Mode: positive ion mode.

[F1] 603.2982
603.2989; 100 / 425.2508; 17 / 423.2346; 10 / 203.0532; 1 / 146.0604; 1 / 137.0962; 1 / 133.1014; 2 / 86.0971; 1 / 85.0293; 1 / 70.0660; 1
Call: C27H48NaO13+; most likely C27H48O13 as [M+Na]+. No structure assigned. CE 27.5.
Peak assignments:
- 85.0293 = C4H5O2+
- 133.1014 = C10H13+
- 137.0962 = C9H13O+
- 203.0532 = C6H12NaO6+
- 425.2508 = C21H38NaO7+ loss of C6H10O6
- 603.2989 = C27H48NaO13+ (precursor)
Chance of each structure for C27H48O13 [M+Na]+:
- C=CC(C)(CCC=C(C)CCC(OC1OC(CO)C(O)C(O)C1O)C(C)(C)O)OC1OC(CO)C(O)C(O)C1O (in silico) 13%
- C=CC(C)(CCC=C(C)CCC(O)C(C)(C)OC1OC(CO)C(O)C(O)C1O)OC1OC(CO)C(O)C(O)C1O (in silico) 5%
- none of these 82%

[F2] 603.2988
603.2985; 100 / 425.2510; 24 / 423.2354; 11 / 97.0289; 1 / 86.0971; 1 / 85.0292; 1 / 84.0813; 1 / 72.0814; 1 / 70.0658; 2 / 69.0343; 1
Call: C27H48NaO13+; most likely C27H48O13 as [M+Na]+. No structure assigned. CE 27.5.
Peak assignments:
- 69.0343 = C4H5O+
- 85.0292 = C4H5O2+
- 423.2354 = C21H36NaO7+ loss of C6H12O6
- 425.2510 = C21H38NaO7+ loss of C6H10O6
- 603.2985 = C27H48NaO13+ (precursor)
Chance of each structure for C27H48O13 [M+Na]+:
- C=CC(C)(CCC=C(C)CCC(OC1OC(CO)C(O)C(O)C1O)C(C)(C)O)OC1OC(CO)C(O)C(O)C1O (in silico) 13%
- C=CC(C)(CCC=C(C)CCC(O)C(C)(C)OC1OC(CO)C(O)C(O)C1O)OC1OC(CO)C(O)C(O)C1O (in silico) 5%
- none of these 82%

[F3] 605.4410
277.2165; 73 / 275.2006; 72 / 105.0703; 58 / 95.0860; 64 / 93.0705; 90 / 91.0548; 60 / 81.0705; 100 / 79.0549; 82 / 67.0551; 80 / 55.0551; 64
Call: The ion is C36H61O7+. CE 27.5.
Peak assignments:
- 55.0551 = C4H7+
- 67.0551 = C5H7+
- 79.0549 = C6H7+
- 81.0705 = C6H9+
- 91.0548 = C7H7+
- 93.0705 = C7H9+
- 95.0860 = C7H11+
- 105.0703 = C8H9+
- 275.2006 = C18H27O2+
- 277.2165 = C18H29O2+

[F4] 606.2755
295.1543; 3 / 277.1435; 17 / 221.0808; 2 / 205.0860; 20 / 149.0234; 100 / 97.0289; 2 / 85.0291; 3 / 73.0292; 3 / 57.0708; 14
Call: C27H44NO14+; most likely C27H40O14 as [M+NH4]+. No structure assigned. CE 27.5.
Peak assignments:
- 57.0708 = C4H9+
- 149.0234 = C8H5O3+
- 205.0860 = C12H13O3+
- 277.1435 = C16H21O4+

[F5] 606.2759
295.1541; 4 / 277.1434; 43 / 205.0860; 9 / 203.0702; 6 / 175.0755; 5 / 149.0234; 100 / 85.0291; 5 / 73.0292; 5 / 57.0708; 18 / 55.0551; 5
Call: C27H44NO14+; most likely C27H40O14 as [M+NH4]+. No structure assigned. CE 27.5.
Peak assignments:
- 55.0551 = C4H7+
- 57.0708 = C4H9+
- 73.0292 = C3H5O2+
- 85.0291 = C4H5O2+
- 149.0234 = C8H5O3+
- 175.0755 = C11H11O2+
- 203.0702 = C12H11O3+
- 205.0860 = C12H13O3+
- 277.1434 = C16H21O4+
- 295.1541 = C16H23O5+

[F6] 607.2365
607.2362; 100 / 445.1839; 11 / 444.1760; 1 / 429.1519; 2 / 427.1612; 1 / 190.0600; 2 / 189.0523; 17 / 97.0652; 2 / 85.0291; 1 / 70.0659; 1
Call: C28H40NaO13+; most likely C28H40O13 as [M+Na]+. No structure assigned. Likely class: Lignan glycosides. CE 27.5.
Peak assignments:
- 85.0291 = C4H5O2+
- 97.0652 = C6H9O+
- 189.0523 = C9H10NaO3+
- 190.0600 = C9H11NaO3+•
- 427.1612 = C20H27O10+ loss of C8H13NaO3
- 429.1519 = C21H26NaO8+ loss of C7H14O5
- 445.1839 = C22H30NaO8+ loss of C6H10O5
- 607.2362 = C28H40NaO13+ (precursor)
Chance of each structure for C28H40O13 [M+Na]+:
- COc1cc(CC(CO)C(CO)Cc2cc(OC)c(OC3OC(CO)C(O)C(O)C3O)c(OC)c2)cc(OC)c1O 45%
- COCC(Cc1cc(OC)c(O)c(OC)c1)C(COC1OC(CO)C(O)C(O)C1O)Cc1cc(O)c(O)c(OC)c1 4%
- COc1cc(CC(CO)C(COC2OC(CO)C(O)C(O)C2O)Cc2cc(OC)c(O)c(OC)c2)cc(OC)c1O 3%
- none of these 48%

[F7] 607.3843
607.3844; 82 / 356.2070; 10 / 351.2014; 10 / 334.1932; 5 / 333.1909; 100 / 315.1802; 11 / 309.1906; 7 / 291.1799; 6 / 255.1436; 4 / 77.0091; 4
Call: Not annotated. CE 27.5.

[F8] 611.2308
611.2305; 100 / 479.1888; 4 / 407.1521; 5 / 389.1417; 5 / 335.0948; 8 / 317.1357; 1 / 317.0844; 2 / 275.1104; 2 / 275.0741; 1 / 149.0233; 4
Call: C27H40NaO14+; most likely C27H40O14 as [M+Na]+. No structure assigned. CE 27.5.
Peak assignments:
- 149.0233 = C8H5O3+
- 275.0741 = C9H16NaO8+
- 275.1104 = C10H20NaO7+
- 317.0844 = C11H18NaO9+
- 335.0948 = C11H20NaO10+
- 389.1417 = C15H26NaO10+
- 479.1888 = C22H32NaO10+ loss of C5H8O4
- 611.2305 = C27H40NaO14+ (precursor)

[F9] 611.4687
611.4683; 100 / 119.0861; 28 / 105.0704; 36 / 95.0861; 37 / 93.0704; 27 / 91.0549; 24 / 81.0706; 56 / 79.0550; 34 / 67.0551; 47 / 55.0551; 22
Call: The ion is C39H63O5+. CE 27.5.
Peak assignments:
- 55.0551 = C4H7+
- 67.0551 = C5H7+
- 79.0550 = C6H7+
- 81.0706 = C6H9+
- 91.0549 = C7H7+
- 93.0704 = C7H9+
- 95.0861 = C7H11+
- 105.0704 = C8H9+
- 119.0861 = C9H11+
- 611.4683 = C39H63O5+ (precursor)

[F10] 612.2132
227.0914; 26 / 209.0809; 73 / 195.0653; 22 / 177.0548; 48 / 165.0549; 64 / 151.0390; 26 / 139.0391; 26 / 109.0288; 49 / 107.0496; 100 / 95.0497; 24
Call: The ion is C24H38NO17+. CE 27.5.
Peak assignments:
- 95.0497 = C6H7O+
- 107.0496 = C7H7O+
- 109.0288 = C6H5O2+
- 139.0391 = C7H7O3+
- 151.0390 = C8H7O3+
- 165.0549 = C9H9O3+
- 177.0548 = C10H9O3+
- 195.0653 = C10H11O4+
- 209.0809 = C11H13O4+
- 227.0914 = C11H15O5+

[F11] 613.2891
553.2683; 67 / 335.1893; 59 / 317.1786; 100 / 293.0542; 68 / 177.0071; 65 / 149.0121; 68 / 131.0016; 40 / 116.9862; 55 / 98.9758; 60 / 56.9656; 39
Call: Unassigned. CE 27.5.

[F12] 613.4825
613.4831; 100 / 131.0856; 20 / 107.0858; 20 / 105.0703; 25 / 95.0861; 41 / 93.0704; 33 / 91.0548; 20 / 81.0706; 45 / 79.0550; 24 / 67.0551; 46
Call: C39H65O5+; most likely C39H64O5 as [M+H]+. No structure assigned. Likely class: Glycerolipids. CE 27.5.
Peak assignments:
- 67.0551 = C5H7+
- 79.0550 = C6H7+
- 81.0706 = C6H9+
- 91.0548 = C7H7+
- 93.0704 = C7H9+
- 95.0861 = C7H11+
- 105.0703 = C8H9+
- 107.0858 = C8H11+
- 131.0856 = C10H11+
- 613.4831 = C39H65O5+ (precursor)

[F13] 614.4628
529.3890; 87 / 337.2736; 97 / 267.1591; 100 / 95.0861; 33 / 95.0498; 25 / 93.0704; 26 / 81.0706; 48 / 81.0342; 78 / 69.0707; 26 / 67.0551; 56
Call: C34H64NO8+; most likely C34H60O8 as [M+NH4]+. No structure assigned. CE 27.5.
Peak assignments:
- 67.0551 = C5H7+
- 69.0707 = C5H9+
- 81.0342 = C5H5O+
- 81.0706 = C6H9+
- 93.0704 = C7H9+
- 95.0498 = C6H7O+
- 95.0861 = C7H11+
- 267.1591 = C15H23O4+
- 337.2736 = C21H37O3+
- 529.3890 = C33H53O5+ loss of CH11NO3

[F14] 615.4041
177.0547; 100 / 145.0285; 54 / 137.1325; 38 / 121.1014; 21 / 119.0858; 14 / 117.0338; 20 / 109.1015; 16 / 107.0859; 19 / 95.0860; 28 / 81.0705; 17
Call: Tentative composition C40H55O5+. CE 27.5.
Peak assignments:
- 81.0705 = C6H9+
- 95.0860 = C7H11+
- 107.0859 = C8H11+
- 109.1015 = C8H13+
- 117.0338 = C8H5O+
- 119.0858 = C9H11+
- 121.1014 = C9H13+
- 137.1325 = C10H17+
- 145.0285 = C9H5O2+
- 177.0547 = C10H9O3+

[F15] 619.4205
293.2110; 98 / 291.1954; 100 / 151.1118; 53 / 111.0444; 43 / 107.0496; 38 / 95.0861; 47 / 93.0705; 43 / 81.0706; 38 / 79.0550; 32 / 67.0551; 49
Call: The ion is C36H59O8+. CE 27.5.
Peak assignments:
- 67.0551 = C5H7+
- 79.0550 = C6H7+
- 81.0706 = C6H9+
- 93.0705 = C7H9+
- 95.0861 = C7H11+
- 107.0496 = C7H7O+
- 111.0444 = C6H7O2+
- 151.1118 = C10H15O+
- 291.1954 = C18H27O3+
- 293.2110 = C18H29O3+

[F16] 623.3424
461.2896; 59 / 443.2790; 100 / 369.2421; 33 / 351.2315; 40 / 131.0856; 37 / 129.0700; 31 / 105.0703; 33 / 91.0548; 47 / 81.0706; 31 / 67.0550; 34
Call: The ion is C33H51O11+. CE 27.5.
Peak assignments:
- 67.0550 = C5H7+
- 81.0706 = C6H9+
- 91.0548 = C7H7+
- 105.0703 = C8H9+
- 129.0700 = C10H9+
- 131.0856 = C10H11+
- 443.2790 = C27H39O5+ loss of C6H12O6
- 461.2896 = C27H41O6+ loss of C6H10O5

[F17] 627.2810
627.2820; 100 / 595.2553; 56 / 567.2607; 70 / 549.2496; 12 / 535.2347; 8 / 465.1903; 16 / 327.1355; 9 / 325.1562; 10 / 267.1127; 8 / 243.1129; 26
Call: C35H39N4O7+; most likely C35H38N4O7 as [M+H]+. No structure assigned. Likely class: Tetrapyrroles and derivatives. CE 27.5.
Peak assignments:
- 243.1129 = C14H15N2O2+
- 267.1127 = C16H15N2O2+
- 325.1562 = C19H21N2O3+
- 327.1355 = C18H19N2O4+
- 465.1903 = C25H27N3O6+•
- 535.2347 = C32H31N4O4+ loss of C3H8O3
- 549.2496 = C33H33N4O4+ loss of C2H6O3
- 567.2607 = C33H35N4O5+ loss of C2H4O2
- 595.2553 = C34H35N4O6+ loss of CH4O
- 627.2820 = C35H39N4O7+ (precursor)
Chance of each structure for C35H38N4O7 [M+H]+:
- C=CC1=C(C)C(=CC2=NC(=C3c4[nH]c(Cc5[nH]c(C=O)c(C)c5CC)c(C)c4C(=O)C3C(=O)OC)C(CCC(=O)O)C2C)NC1=O 11%
- none of these 89%

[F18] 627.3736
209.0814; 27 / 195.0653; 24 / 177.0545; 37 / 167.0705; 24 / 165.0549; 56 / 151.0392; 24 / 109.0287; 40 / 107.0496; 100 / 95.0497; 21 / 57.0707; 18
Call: The ion is C33H55O11+. CE 27.5.
Peak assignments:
- 57.0707 = C4H9+
- 95.0497 = C6H7O+
- 107.0496 = C7H7O+
- 109.0287 = C6H5O2+
- 151.0392 = C8H7O3+
- 165.0549 = C9H9O3+
- 167.0705 = C9H11O3+
- 177.0545 = C10H9O3+
- 195.0653 = C10H11O4+
- 209.0814 = C11H13O4+

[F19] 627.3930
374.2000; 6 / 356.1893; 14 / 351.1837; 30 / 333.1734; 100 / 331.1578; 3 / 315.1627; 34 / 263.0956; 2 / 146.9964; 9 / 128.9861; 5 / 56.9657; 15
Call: No annotation. CE 27.5.

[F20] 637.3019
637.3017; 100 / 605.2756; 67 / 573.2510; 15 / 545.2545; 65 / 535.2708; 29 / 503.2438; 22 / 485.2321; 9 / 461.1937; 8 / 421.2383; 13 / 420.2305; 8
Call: C37H41N4O6+; most likely C37H40N4O6 as [M+H]+. No structure assigned. Likely class: Tetrapyrroles and derivatives. CE 27.5.
Peak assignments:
- 421.2383 = C27H33O4+
- 503.2438 = C31H35O6+ loss of C6H6N4
- 535.2708 = C33H35N4O3+ loss of C4H6O3
- 545.2545 = C34H33N4O3+ loss of C3H8O3
- 573.2510 = C35H33N4O4+ loss of C2H8O2
- 605.2756 = C36H37N4O5+ loss of CH4O
- 637.3017 = C37H41N4O6+ (precursor)
Chance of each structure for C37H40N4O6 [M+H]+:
- C=Cc1c(C)c2cc3[nH]c(cc4nc(c(CC(=O)OC)c5nc(cc1[nH]2)C(C)=C5C(=O)OC)C(CCC(=O)OC)C4C)c(C)c3C=C 23%
- none of these 77%

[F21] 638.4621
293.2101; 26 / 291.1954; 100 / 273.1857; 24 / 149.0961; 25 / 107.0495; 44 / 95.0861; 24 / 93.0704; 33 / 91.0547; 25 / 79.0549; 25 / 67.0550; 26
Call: C36H64NO8+; most likely C36H60O8 as [M+NH4]+. No structure assigned. CE 27.5.
Peak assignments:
- 67.0550 = C5H7+
- 79.0549 = C6H7+
- 91.0547 = C7H7+
- 93.0704 = C7H9+
- 95.0861 = C7H11+
- 107.0495 = C7H7O+
- 149.0961 = C10H13O+
- 273.1857 = C18H25O2+
- 291.1954 = C18H27O3+

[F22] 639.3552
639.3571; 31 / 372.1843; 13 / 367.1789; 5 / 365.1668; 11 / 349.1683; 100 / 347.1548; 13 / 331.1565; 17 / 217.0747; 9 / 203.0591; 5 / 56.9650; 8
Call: No confident match or formula. CE 27.5.

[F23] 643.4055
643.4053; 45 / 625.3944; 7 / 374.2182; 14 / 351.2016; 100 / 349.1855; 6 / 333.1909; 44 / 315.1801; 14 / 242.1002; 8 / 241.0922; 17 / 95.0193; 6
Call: Unknown. CE 27.5.

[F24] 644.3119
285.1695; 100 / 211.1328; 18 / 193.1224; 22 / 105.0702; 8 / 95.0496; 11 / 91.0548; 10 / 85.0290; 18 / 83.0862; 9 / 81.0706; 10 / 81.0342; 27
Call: C27H50NO16+; most likely C27H46O16 as [M+NH4]+. No structure assigned. CE 27.5.
Peak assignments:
- 81.0342 = C5H5O+
- 81.0706 = C6H9+
- 83.0862 = C6H11+
- 85.0290 = C4H5O2+
- 91.0548 = C7H7+
- 95.0496 = C6H7O+
- 105.0702 = C8H9+
- 193.1224 = C12H17O2+
- 211.1328 = C12H19O3+
- 285.1695 = C15H25O5+

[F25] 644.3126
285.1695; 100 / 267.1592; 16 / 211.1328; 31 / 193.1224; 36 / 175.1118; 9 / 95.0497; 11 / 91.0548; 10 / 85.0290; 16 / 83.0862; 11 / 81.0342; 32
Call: C27H50NO16+; most likely C27H46O16 as [M+NH4]+. No structure assigned. CE 27.5.
Peak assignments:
- 81.0342 = C5H5O+
- 83.0862 = C6H11+
- 85.0290 = C4H5O2+
- 91.0548 = C7H7+
- 95.0497 = C6H7O+
- 175.1118 = C12H15O+
- 193.1224 = C12H17O2+
- 211.1328 = C12H19O3+
- 267.1592 = C15H23O4+
- 285.1695 = C15H25O5+

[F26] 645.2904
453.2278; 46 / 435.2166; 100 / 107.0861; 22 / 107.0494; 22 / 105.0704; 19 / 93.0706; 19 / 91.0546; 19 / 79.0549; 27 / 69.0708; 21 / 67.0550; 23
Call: The ion is C34H45O12+. CE 27.5.
Peak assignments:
- 67.0550 = C5H7+
- 69.0708 = C5H9+
- 79.0549 = C6H7+
- 91.0546 = C7H7+
- 93.0706 = C7H9+
- 105.0704 = C8H9+
- 107.0494 = C7H7O+
- 107.0861 = C8H11+
- 435.2166 = C27H31O5+
- 453.2278 = C27H33O6+ loss of C7H12O6

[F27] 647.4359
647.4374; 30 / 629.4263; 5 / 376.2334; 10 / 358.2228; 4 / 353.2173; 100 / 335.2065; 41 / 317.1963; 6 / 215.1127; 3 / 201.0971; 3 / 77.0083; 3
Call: No confident match or formula. CE 27.5.

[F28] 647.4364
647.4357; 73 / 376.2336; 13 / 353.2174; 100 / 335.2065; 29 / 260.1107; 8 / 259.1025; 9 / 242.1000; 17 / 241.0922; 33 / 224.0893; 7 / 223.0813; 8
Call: No annotation. CE 27.5.

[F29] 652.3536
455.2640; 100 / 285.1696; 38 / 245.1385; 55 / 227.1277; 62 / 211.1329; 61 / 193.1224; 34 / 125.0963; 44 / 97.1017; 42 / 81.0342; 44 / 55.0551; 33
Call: C30H54NO14+; most likely C30H50O14 as [M+NH4]+. No structure assigned. CE 27.5.
Peak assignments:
- 55.0551 = C4H7+
- 81.0342 = C5H5O+
- 97.1017 = C7H13+
- 125.0963 = C8H13O+
- 193.1224 = C12H17O2+
- 211.1329 = C12H19O3+
- 227.1277 = C12H19O4+
- 245.1385 = C12H21O5+
- 285.1696 = C15H25O5+
- 455.2640 = C24H39O8+ loss of C6H15NO6

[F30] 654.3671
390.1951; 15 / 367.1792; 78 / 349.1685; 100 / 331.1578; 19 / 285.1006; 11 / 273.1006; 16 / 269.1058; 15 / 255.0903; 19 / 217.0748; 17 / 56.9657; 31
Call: No confident match or formula. CE 27.5.

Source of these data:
Species named by the depositors: Hydrangea macrophylla
Mass spectrometer: Q Exactive
Data set: Reference metabolome of Hydrangea macrophylla, several tissues, redundant spectra removed
